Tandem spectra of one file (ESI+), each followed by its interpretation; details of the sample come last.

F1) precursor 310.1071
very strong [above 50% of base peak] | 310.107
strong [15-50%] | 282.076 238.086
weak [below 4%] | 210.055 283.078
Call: Ion formula probably C18H16NO4+. RT = 2.3 min

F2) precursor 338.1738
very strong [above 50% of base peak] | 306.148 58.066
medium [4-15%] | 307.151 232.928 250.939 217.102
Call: Ion C21H24NO3+, likely [M+H]+ of C21H23NO3; structure open. RT = 3.1 min

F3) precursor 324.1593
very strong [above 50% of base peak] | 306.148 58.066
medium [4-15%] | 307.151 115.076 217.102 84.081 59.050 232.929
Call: Ion C20H22NO3+, likely [M+H]+ of C20H21NO3; structure open. RT = 2.9 min

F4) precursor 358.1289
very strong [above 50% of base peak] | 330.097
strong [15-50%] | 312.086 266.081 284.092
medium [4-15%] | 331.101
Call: Ion C19H20NO6+, likely [M+H]+ of C19H19NO6; structure open. RT = 3.6 min.
Candidates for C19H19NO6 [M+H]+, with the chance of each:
  0.10 CCOC(=O)c1cn2c(cc1=O)-c1cc3c(cc1CC2)OCC(O)CO3
  0.90 other

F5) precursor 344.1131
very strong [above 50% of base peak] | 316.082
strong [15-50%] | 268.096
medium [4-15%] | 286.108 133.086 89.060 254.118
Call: Ion C18H18NO6+, likely [M+H]+ of C18H17NO6; structure open. RT = 3.2 min

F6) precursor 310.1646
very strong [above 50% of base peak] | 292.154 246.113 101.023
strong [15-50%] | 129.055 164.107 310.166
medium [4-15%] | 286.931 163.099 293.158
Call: Composition C16H24NO5+; not identified further. RT = 1.5 min

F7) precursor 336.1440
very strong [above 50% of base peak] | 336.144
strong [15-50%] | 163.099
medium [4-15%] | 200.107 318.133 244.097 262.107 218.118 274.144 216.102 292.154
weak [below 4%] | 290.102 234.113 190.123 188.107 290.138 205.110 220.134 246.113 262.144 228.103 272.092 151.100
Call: Ion C17H22NO6+, likely [M+H]+ of C17H21NO6; structure open. RT = 0.6 min

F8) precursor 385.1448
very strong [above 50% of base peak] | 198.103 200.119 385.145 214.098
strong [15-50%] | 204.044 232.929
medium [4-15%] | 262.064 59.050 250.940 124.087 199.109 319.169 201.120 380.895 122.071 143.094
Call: Ion C18H21N6O2S+, likely [M+H]+ of C18H20N6O2S; structure open. RT = 3.5 min.
Candidates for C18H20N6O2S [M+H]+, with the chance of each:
  0.23 Cc1cc(C)nc(Nc2ccc(S(=O)(=O)Nc3nc(C)cc(C)n3)cc2)n1 (in silico)
  0.77 other

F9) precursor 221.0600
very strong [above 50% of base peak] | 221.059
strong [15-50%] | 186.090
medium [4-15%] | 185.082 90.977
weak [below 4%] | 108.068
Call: Ion C10H10ClN4+, likely [M+H]+ of C10H9ClN4; structure open. RT = 1.0 min.
Candidates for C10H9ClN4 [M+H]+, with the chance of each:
  0.27 4-N-(5-chloropyrimidin-2-yl)benzene-1,4-diamine, Nc1ccc(Nc2ncc(Cl)cn2)cc1
  0.12 Nc1ccc(Nc2nccc(Cl)n2)cc1 (in silico)
  0.03 4-N-(6-chloropyridazin-3-yl)benzene-1,4-diamine, Nc1ccc(Nc2ccc(Cl)nn2)cc1
  0.58 other

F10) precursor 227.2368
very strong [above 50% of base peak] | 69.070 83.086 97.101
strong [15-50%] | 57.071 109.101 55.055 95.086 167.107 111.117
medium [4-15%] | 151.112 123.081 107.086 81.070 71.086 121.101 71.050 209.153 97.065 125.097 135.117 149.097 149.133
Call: Ion C15H31O+, likely [M+H]+ of C15H30O; structure open. RT = 0.4 min

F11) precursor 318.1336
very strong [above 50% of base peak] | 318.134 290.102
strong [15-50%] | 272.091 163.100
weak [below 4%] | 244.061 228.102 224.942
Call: Ion formula probably C17H20NO5+. RT = 0.9 min

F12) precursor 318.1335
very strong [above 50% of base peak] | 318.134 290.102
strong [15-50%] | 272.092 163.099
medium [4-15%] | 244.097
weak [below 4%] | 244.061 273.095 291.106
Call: Ion C17H20NO5+, likely [M+H]+ of C17H19NO5; structure open. RT = 1.6 min

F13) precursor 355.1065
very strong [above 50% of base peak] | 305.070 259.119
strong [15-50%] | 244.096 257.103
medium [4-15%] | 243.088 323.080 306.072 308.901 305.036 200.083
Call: Ion C14H19N4O5S+, likely [M+H]+ of C14H18N4O5S; structure open. RT = 3.6 min

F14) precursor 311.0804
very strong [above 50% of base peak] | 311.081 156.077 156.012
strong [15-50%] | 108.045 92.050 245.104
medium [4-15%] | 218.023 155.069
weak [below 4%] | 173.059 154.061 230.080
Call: C12H14N4O4S, seen as [M+H]+. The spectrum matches Sulfadimethoxine, COc1cc(NS(=O)(=O)c2ccc(N)cc2)nc(OC)n1 (MSI level 2). Alternative with the same formula: Sulfadoxine (COc1ncnc(NS(=O)(=O)c2ccc(N)cc2)c1OC). RT = 3.1 min

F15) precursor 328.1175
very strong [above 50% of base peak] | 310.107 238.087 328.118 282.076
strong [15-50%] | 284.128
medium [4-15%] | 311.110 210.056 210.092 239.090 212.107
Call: Ion C18H18NO5+, likely [M+H]+ of C18H17NO5; structure open. RT = 2.0 min

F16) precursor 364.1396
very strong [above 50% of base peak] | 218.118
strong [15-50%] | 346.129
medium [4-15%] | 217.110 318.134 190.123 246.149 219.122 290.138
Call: Ion C18H22NO7+, likely [M+H]+ of C18H21NO7; structure open. RT = 3.8 min

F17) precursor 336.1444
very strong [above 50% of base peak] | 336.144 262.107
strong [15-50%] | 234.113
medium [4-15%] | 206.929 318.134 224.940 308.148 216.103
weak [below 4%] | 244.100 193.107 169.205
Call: Ion C17H22NO6+, likely [M+H]+ of C17H21NO6; structure open. RT = 1.0 min

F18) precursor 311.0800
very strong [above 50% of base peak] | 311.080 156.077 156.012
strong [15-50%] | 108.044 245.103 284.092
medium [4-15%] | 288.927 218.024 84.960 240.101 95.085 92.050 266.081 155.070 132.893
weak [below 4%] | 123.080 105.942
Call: Tentative: Sulfadimethoxine (C12H14N4O4S, [M+H]+), COc1cc(NS(=O)(=O)c2ccc(N)cc2)nc(OC)n1, or a close isomer. Ambiguous: Sulfadoxine (COc1ncnc(NS(=O)(=O)c2ccc(N)cc2)c1OC) fits too. RT = 3.7 min

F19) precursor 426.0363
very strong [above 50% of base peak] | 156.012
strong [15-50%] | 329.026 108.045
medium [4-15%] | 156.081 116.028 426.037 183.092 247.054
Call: Ion C15H16N5O4S3+, likely [M+H]+ of C15H15N5O4S3; structure open. RT = 3.2 min.
Candidates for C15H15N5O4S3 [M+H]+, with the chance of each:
  0.22 Cc1nnc(NS(=O)(=O)c2ccc(NS(=O)(=O)c3ccc(N)cc3)cc2)s1 (in silico)
  0.78 other

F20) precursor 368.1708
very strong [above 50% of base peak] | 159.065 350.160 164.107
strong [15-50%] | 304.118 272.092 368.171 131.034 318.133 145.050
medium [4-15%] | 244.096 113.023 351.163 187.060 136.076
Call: Ion C18H26NO7+, likely [M+H]+ of C18H25NO7; structure open. RT = 1.9 min

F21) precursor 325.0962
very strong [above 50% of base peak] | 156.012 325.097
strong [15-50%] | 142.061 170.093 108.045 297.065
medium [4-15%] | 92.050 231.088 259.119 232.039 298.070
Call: Level 3: related to the [M+H]+ ion of sulfacytine, CCn1ccc(NS(=O)(=O)c2ccc(N)cc2)nc1=O, with +CH2O (+30.0106 Da). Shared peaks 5, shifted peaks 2. Ion C13H17N4O4S+, neutral C13H16N4O4S. The link is tentative. RT = 3.6 min

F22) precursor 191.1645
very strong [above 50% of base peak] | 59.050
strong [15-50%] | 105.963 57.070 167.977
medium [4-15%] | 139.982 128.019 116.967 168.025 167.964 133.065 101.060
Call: Ion C10H23O3+, likely [M+H]+ of C10H22O3; structure open. RT = 3.4 min.
Candidates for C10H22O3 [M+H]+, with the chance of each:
  0.21 1-(1-butoxypropan-2-yloxy)propan-2-ol, CCCCOCC(C)OCC(C)O
  0.05 3-(3-butoxypropoxy)propan-1-ol, CCCCOCCCOCCCO (in silico)
  0.04 2-(2-butoxypropoxy)propan-1-ol, CCCCOC(C)COC(C)CO
  0.70 other

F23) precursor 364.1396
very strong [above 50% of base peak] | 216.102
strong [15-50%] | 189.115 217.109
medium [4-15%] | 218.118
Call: Ion formula probably C18H22NO7+. This ion alone may not settle the call. RT = 2.7 min

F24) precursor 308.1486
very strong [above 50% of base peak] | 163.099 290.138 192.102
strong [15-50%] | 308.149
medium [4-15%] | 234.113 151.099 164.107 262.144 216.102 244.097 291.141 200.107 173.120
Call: Composition C16H22NO5+; not identified further. RT = 1.7 min

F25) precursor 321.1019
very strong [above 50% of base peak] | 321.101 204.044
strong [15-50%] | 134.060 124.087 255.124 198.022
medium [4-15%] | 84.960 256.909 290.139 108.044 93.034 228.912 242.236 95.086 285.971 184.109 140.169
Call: C14H16N4O3S, seen as [M+H]+; assigned to N4-Acetylsulfamethazine, CC(=O)Nc1ccc(S(=O)(=O)Nc2nc(C)cc(C)n2)cc1. RT = 2.2 min.
Candidates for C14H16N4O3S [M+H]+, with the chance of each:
  0.96 N4-Acetylsulfamethazine, CC(=O)Nc1ccc(S(=O)(=O)Nc2nc(C)cc(C)n2)cc1
  0.04 other

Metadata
Sample origin: Homo sapiens
Acquired on: Q Exactive
Study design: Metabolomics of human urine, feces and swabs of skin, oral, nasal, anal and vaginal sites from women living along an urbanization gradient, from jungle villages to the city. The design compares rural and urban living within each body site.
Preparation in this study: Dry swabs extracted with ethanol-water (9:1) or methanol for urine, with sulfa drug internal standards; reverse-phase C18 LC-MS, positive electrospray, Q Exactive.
Method: C18 positive ESI, Q Exactive
Title: Amerindians UrbanizationGradient
